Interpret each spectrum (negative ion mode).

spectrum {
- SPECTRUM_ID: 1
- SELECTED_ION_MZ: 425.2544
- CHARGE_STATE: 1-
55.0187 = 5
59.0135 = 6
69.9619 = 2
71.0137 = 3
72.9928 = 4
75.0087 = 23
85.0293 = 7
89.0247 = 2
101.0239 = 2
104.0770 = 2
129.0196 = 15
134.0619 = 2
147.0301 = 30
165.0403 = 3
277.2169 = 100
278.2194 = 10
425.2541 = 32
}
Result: Ion formula C23H37O7-; adduct and structure open. Class: Fatty Acyls. Confidence 0.99. CE 27.5.
Annotated peaks: 425.2541 C23H37O7- (precursor); 277.2169 C18H29O2-; 147.0301 C5H7O5-; 129.0196 C5H5O4-; 85.0293 C4H5O2-; 75.0087 C2H3O3-; 72.9928 C2HO3-; 59.0135 C2H3O2-; 55.0187 C3H3O-

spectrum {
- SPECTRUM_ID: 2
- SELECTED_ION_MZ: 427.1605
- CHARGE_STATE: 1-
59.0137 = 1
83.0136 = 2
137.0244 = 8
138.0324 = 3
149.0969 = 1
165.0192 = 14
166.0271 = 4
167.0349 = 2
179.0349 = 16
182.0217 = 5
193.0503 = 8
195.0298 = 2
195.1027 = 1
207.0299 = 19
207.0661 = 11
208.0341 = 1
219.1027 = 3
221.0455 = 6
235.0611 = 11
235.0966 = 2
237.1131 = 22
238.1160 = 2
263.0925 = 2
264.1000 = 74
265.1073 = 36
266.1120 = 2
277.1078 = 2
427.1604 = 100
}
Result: Likely formula C20H28O10 ([M-H]-, ion C20H27O10-). Class: Organooxygen compounds. Confidence 0.99. CE 27.5.
Annotated peaks: 427.1604 C20H27O10- (precursor); 264.1000 C14H16O5-•; 237.1131 C13H17O4-; 235.0611 C12H11O5-; 221.0455 C11H9O5-; 207.0661 C11H11O4-; 207.0299 C10H7O5-; 193.0503 C10H9O4-; 179.0349 C9H7O4-; 165.0192 C8H5O4-; 137.0244 C7H5O3-

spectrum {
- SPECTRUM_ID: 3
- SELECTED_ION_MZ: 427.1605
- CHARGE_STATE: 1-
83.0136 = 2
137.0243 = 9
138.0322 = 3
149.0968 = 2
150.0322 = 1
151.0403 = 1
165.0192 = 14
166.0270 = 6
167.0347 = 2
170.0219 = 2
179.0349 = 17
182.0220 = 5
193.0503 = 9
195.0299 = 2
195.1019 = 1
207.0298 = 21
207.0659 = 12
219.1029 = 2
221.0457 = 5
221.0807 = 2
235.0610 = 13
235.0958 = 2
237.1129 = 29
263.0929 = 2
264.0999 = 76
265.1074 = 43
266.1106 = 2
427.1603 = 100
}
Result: Likely formula C20H28O10 ([M-H]-, ion C20H27O10-). Class: Organooxygen compounds. Confidence 0.99. CE 27.5.
Annotated peaks: 427.1603 C20H27O10- (precursor); 264.0999 C14H16O5-•; 237.1129 C13H17O4-; 235.0610 C12H11O5-; 221.0457 C11H9O5-; 207.0659 C11H11O4-; 207.0298 C10H7O5-; 193.0503 C10H9O4-; 179.0349 C9H7O4-; 165.0192 C8H5O4-; 137.0243 C7H5O3-

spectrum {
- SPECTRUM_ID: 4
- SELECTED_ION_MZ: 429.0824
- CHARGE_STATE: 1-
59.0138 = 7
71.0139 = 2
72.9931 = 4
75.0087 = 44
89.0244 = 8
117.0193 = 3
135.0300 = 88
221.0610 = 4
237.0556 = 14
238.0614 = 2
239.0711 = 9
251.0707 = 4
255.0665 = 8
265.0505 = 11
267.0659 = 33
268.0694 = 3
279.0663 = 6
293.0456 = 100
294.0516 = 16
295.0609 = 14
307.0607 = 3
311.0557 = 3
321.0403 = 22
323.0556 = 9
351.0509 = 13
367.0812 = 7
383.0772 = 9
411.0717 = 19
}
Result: Ion formula C21H17O10-; adduct and structure open. Confidence 1.00. CE 27.5.
Annotated peaks: 411.0717 C21H15O9- loss of H2O; 383.0772 C20H15O8- loss of CH2O2; 351.0509 C19H11O7- loss of C2H6O3; 323.0556 C18H11O6-; 295.0609 C17H11O5-; 293.0456 C17H9O5-; 279.0663 C17H11O4-; 267.0659 C16H11O4-; 265.0505 C16H9O4-; 255.0665 C15H11O4-; 239.0711 C15H11O3-; 237.0556 C15H9O3-; 221.0610 C15H9O2-; 135.0300 C4H7O5-; 89.0244 C3H5O3-; 75.0087 C2H3O3-; 59.0138 C2H3O2-

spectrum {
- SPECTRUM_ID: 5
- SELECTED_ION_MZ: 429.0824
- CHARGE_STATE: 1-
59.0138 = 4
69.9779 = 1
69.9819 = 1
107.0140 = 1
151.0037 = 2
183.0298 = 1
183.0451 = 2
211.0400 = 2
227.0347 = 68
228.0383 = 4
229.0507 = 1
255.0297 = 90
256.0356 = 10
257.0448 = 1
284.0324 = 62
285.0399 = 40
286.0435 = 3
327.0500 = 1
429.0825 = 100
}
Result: Ion formula C21H17O10-; adduct and structure open. Class: Flavonoids. Confidence 1.00. CE 27.5.
Annotated peaks: 429.0825 C21H17O10- (precursor); 285.0399 C15H9O6-; 284.0324 C15H8O6-•; 227.0347 C13H7O4-; 59.0138 C2H3O2-

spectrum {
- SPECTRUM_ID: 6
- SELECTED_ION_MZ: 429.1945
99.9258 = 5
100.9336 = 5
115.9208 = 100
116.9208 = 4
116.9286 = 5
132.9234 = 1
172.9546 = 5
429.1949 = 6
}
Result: Unknown. CE 27.5.

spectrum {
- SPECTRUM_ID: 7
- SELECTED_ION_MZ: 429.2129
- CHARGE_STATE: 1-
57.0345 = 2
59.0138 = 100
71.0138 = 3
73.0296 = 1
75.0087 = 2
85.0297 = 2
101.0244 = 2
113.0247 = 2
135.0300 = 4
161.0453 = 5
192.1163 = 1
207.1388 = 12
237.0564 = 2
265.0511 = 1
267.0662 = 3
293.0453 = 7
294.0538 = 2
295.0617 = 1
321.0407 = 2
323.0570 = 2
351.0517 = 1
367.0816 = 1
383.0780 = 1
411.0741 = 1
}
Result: Ion formula C21H33O9-; adduct and structure open. Confidence 1.00. CE 27.5.
Annotated peaks: 207.1388 C13H19O2-; 161.0453 C6H9O5-; 135.0300 C4H7O5-; 59.0138 C2H3O2-

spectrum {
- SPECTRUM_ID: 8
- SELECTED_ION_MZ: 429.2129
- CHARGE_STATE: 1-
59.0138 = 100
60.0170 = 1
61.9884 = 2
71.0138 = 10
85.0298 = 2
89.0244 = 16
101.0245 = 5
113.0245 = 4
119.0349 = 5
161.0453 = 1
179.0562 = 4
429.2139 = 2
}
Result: Ion formula C21H33O9-; adduct and structure open. Confidence 1.00. CE 27.5.
Annotated peaks: 429.2139 C21H33O9- (precursor); 179.0562 C6H11O6-; 119.0349 C4H7O4-; 113.0245 C5H5O3-; 101.0245 C4H5O3-; 89.0244 C3H5O3-; 71.0138 C3H3O2-; 59.0138 C2H3O2-

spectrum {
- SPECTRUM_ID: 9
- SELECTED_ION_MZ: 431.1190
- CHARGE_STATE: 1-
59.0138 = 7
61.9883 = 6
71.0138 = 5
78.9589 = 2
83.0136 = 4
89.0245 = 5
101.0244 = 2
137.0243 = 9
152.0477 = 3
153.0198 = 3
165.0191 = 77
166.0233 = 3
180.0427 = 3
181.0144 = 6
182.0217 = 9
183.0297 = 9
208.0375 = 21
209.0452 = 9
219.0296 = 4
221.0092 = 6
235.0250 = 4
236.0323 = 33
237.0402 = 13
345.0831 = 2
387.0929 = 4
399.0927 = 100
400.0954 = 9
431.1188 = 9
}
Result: Likely formula C18H24O12 ([M-H]-, ion C18H23O12-). Confidence 0.79. CE 27.5.
Annotated peaks: 431.1188 C18H23O12- (precursor); 399.0927 C17H19O11- loss of CH4O; 237.0402 C11H9O6-; 236.0323 C11H8O6-•; 235.0250 C11H7O6-; 219.0296 C11H7O5-; 209.0452 C10H9O5-; 208.0375 C10H8O5-•; 183.0297 C8H7O5-; 181.0144 C8H5O5-; 165.0191 C8H5O4-; 137.0243 C7H5O3-; 89.0245 C3H5O3-; 71.0138 C3H3O2-; 59.0138 C2H3O2-
Possible structures for C18H24O12 [M-H]- (probability): 0.14 COC(=O)c1cc(OC2OCC(O)C(OC3OCC(O)(CO)C3O)C2O)ccc1O; 0.86 something else

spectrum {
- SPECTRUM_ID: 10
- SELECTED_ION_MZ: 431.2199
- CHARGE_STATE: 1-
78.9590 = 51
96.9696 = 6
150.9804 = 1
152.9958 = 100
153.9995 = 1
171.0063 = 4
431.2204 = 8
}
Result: Lipid LPA 18:3 (C21H37O7P, [M-H]-); chains and positions are not fixed. Confidence 0.97. CE 27.5.
Annotated peaks: 431.2204 C21H36O7P- (precursor); 171.0063 C3H8O6P-; 152.9958 C3H6O5P-; 96.9696 H2O4P-; 78.9590 O3P-

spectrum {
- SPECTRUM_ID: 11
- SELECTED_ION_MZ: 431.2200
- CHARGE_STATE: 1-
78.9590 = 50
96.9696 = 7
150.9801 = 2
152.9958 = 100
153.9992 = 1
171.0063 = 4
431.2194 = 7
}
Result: Lipid LPA 18:3 (C21H37O7P, [M-H]-); chains and positions are not fixed. Confidence 0.97. CE 27.5.
Annotated peaks: 431.2194 C21H36O7P- (precursor); 152.9958 C3H6O5P-; 96.9696 H2O4P-; 78.9590 O3P-

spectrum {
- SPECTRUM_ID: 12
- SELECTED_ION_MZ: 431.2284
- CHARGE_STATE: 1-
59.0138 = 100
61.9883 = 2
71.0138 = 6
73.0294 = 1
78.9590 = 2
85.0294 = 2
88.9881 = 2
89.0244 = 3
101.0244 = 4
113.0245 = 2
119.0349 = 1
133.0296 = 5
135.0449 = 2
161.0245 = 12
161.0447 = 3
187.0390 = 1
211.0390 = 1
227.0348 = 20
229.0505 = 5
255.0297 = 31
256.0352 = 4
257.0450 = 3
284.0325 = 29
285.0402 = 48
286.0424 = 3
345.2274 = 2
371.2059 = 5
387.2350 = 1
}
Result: Likely formula C21H36O9 ([M-H]-, ion C21H35O9-). Confidence 0.93. CE 27.5.
Annotated peaks: 229.0505 C13H9O4-; 227.0348 C13H7O4-; 161.0245 C9H5O3-; 133.0296 C8H5O2-; 101.0244 C4H5O3-; 71.0138 C3H3O2-; 59.0138 C2H3O2-

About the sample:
Species named by the depositors: Pleuropterus multiflorus
MS platform: Q Exactive
Study: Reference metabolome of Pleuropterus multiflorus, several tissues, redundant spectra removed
